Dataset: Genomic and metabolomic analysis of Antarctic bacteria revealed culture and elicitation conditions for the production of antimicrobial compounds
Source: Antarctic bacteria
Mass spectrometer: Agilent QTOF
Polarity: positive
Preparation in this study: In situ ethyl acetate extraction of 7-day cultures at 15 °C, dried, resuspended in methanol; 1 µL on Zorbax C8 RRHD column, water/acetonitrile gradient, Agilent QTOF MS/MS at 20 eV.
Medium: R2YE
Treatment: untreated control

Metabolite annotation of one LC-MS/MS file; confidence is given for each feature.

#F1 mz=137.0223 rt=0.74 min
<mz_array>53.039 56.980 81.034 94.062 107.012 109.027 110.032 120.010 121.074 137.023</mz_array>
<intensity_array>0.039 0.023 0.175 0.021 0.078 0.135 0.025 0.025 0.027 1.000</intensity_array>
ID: Ion formula C7H5O3+; adduct and structure open. (p = 0.98).
Peak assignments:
- 53.039: C4H5+
- 81.034: C5H5O+
- 109.027: C6H5O2+
- 137.023: C7H5O3+ (precursor)

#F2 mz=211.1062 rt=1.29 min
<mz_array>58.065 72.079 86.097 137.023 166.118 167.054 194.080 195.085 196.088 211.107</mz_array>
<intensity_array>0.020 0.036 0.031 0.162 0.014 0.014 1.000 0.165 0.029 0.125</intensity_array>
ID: C10H15N2O3+; most likely C10H14N2O3 as [M+H]+. No structure assigned. Likely class: Benzene and substituted derivatives. (p = 0.99).
Peak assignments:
- 137.023: C7H5O3+
- 194.080: C10H12NO3+
- 211.107: C10H15N2O3+ (precursor)
Candidates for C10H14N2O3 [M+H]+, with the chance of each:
- N-(3-aminopropyl)-2,3-dihydroxybenzamide, NCCCNC(=O)c1cccc(O)c1O: 36%
- N-(3-aminopropyl)-2,5-dihydroxybenzamide, NCCCNC(=O)c1cc(O)ccc1O: 15%
- N-(3-aminopropyl)-2,4-dihydroxybenzamide, NCCCNC(=O)c1ccc(O)cc1O: 10%
- something else: 39%

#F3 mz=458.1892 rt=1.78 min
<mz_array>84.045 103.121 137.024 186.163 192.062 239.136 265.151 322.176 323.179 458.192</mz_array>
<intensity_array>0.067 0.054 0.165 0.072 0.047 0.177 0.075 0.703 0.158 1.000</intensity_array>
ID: C23H28N3O7+; most likely C23H27N3O7 as [M+H]+. No structure assigned. (p = 0.93).
Peak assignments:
- 84.045: C4H6NO+
- 137.024: C7H5O3+
- 192.062: C5H10N3O5+
- 322.176: C16H24N3O4+
- 458.192: C23H28N3O7+ (precursor)
Candidates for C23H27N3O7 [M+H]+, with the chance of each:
- CC1OC(c2cccc(O)c2O)=NC1C(=O)NCCCCCNC(=O)c1cccc(O)c1O (in silico): 21%
- something else: 79%

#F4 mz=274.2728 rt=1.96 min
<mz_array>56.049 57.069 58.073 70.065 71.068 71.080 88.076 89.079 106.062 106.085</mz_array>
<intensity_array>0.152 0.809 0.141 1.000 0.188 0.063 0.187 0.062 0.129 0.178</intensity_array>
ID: Ion formula C16H36NO2+; adduct and structure open. (p = 0.99).
Peak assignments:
- 56.049: C3H6N+
- 57.069: C4H9+
- 70.065: C4H8N+
- 88.076: C4H10NO+
- 106.085: C4H12NO2+
Candidates, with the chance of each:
- Lauryldiethanolamine, CCCCCCCCCCCCN(CCO)CCO as [M+H]+: 32%
- 2-[2-ethyldecyl(2-hydroxyethyl)amino]ethanol, CCCCCCCCC(CC)CN(CCO)CCO as [M+H]+: 5%
- Palmitic acid, CCCCCCCCCCCCCCCC(=O)O as [M+NH4]+: 4%
- something else: 59%

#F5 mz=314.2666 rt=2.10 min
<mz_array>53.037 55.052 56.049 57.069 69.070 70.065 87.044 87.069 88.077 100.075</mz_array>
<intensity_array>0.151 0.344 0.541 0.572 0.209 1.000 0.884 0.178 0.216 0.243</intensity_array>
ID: Ion formula C18H36NO3+; adduct and structure open. (p = 0.99).
Peak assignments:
- 53.037: C4H5+
- 55.052: C4H7+
- 56.049: C3H6N+
- 57.069: C4H9+
- 69.070: C5H9+
- 70.065: C4H8N+
- 87.044: C4H7O2+
- 88.077: C4H10NO+
- 100.075: C5H10NO+
